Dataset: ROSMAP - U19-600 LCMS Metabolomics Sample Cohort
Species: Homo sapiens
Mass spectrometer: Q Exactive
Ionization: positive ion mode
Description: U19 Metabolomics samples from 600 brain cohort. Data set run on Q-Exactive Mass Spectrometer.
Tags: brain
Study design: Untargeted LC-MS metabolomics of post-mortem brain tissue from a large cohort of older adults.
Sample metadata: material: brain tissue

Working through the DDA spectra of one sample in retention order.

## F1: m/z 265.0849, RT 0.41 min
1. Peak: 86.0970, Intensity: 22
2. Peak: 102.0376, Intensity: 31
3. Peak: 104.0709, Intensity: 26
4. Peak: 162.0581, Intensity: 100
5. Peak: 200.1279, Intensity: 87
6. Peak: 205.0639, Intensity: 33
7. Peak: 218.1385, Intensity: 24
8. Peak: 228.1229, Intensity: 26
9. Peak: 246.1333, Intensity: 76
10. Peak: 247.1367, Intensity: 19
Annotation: Likely formula C9H16N2O5S ([M+H]+, ion C9H17N2O5S+). (p = 0.94).
Assigned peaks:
86.0970 = C5H12N+
102.0376 = C4H8NS+
104.0709 = C4H10NO2+
162.0581 = C6H12NO2S+
205.0639 = C7H13N2O3S+ (loss of C2H4O2)

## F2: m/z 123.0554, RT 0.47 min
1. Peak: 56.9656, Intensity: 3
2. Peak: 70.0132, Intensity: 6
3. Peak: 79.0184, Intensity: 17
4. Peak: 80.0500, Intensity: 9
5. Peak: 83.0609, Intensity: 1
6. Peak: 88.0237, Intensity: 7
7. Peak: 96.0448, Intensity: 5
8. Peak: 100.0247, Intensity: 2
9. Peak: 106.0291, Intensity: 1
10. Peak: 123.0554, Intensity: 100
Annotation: Best structure, with high confidence: Nicotinamide, NC(=O)c1cccnc1 (C6H6N2O, [M+H]+). Likely class: Pyridines and derivatives. (p = 0.92).
Assigned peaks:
79.0184 = C5H3O+ (loss of CH4N2)
80.0500 = C5H6N+ (loss of HNCO)
96.0448 = C5H6NO+ (loss of HCN)
106.0291 = C6H4NO+ (loss of NH3)
123.0554 = precursor
Chance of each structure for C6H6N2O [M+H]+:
Nicotinamide, NC(=O)c1cccnc1 (0.92)
other (0.08)

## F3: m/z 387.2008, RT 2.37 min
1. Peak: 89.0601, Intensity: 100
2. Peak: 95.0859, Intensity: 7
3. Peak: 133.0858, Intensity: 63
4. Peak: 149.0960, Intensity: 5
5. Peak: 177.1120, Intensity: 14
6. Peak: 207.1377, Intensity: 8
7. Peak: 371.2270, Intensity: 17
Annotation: Likely formula C19H30O8 ([M+H]+, ion C19H31O8+). (p = 0.94).
Assigned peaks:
89.0601 = C4H9O2+
95.0859 = C7H11+
133.0858 = C6H13O3+
149.0960 = C10H13O+
177.1120 = C8H17O4+
207.1377 = C13H19O2+
Chance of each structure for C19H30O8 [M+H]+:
CC(=O)CCC1=C(C)C(=O)C(OC2OC(CO)C(O)C(O)C2O)CC1(C)C (0.06)
Citroside A, CC(=O)C=C=C1C(C)(C)CC(O)CC1(C)OC1OC(CO)C(O)C(O)C1O (0.05)
CC(=O)C=C(O)C1=C(C)CC(OC2OC(CO)C(O)C(O)C2O)CC1(C)C (0.04)
other (0.85)

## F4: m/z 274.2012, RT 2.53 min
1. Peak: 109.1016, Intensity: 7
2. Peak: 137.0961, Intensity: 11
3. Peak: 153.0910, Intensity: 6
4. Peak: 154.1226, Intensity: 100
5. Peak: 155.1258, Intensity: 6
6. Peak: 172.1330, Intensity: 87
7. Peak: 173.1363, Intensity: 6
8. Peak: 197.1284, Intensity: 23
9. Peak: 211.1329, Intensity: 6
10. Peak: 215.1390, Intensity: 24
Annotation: Ion formula C14H28NO4+; adduct and structure open. (p = 0.98).
Assigned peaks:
109.1016 = C8H13+
137.0961 = C9H13O+
154.1226 = C9H16NO+
172.1330 = C9H18NO2+
211.1329 = C12H19O3+ (loss of C2H9NO)

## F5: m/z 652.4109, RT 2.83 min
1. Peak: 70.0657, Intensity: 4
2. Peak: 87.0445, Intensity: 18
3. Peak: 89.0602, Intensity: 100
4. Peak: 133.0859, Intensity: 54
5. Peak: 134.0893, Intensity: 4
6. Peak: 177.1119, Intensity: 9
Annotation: [M+NH4]+ of C28H58O15. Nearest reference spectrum HO-PEG14-OH, OCCOCCOCCOCCOCCOCCOCCOCCOCCOCCOCCOCCOCCOCCO; the fit is partial, so an isomer is as likely.
Assigned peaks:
87.0445 = C4H7O2+
89.0602 = C4H9O2+
133.0859 = C6H13O3+
177.1119 = C8H17O4+

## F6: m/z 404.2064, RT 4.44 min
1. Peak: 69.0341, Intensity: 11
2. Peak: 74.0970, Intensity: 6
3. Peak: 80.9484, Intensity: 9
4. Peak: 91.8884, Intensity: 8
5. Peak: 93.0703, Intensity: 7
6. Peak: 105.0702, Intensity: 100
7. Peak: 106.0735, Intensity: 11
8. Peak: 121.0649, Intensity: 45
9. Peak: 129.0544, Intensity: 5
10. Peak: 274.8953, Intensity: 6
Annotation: Likely formula C22H26O6 ([M+NH4]+, ion C22H30NO6+). (p = 0.93).
Assigned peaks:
69.0341 = C4H5O+
93.0703 = C7H9+
105.0702 = C8H9+
121.0649 = C8H9O+
129.0544 = C6H9O3+
Chance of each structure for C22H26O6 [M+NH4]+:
Cc1ccc(C2OC3COC(c4ccc(C)cc4)OC3C(C(O)CO)O2)cc1 (0.47)
Cc1ccc(C2OCC(C(O)C(O)C3COC(c4ccc(C)cc4)O3)O2)cc1 (0.09)
Cc1ccccc1C1OC2COC(c3ccccc3C)OC2C(C(O)CO)O1 (0.04)
Cc1ccc(C2OCC(C3OC(c4ccc(C)cc4)OC3C(O)CO)O2)cc1 (0.03)
other (0.37)

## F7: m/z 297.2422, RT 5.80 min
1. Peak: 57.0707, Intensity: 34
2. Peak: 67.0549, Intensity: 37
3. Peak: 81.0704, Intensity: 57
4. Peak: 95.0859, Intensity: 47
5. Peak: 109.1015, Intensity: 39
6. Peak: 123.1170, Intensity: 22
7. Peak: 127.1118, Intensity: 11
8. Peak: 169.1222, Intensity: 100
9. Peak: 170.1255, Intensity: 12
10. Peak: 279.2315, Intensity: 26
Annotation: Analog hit: 2,4,6-Tri-tert-butylphenol | CC(C)(C)c1cc(C(C)(C)C)c(O)c(C(C)(C)C)c1 | [M+H]+ | delta +34.0055 | +H2O2. Likely C18H32O3, observed as [M+H]+. The link is tentative.
Assigned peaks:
57.0707 = C4H9+
67.0549 = C5H7+
81.0704 = C6H9+
95.0859 = C7H11+
109.1015 = C8H13+
123.1170 = C9H15+
169.1222 = C10H17O2+
279.2315 = C18H31O2+ (loss of H2O)

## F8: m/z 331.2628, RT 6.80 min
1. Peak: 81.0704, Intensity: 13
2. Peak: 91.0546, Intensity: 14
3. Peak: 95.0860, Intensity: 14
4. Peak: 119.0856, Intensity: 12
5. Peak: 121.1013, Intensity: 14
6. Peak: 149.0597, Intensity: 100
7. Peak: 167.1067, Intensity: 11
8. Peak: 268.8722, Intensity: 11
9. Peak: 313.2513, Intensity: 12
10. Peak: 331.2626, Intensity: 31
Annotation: Likely formula C22H34O2 ([M+H]+, ion C22H35O2+). (p = 0.70).
Assigned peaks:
81.0704 = C6H9+
91.0546 = C7H7+
95.0860 = C7H11+
119.0856 = C9H11+
121.1013 = C9H13+
149.0597 = C9H9O2+
167.1067 = C10H15O2+
331.2626 = precursor
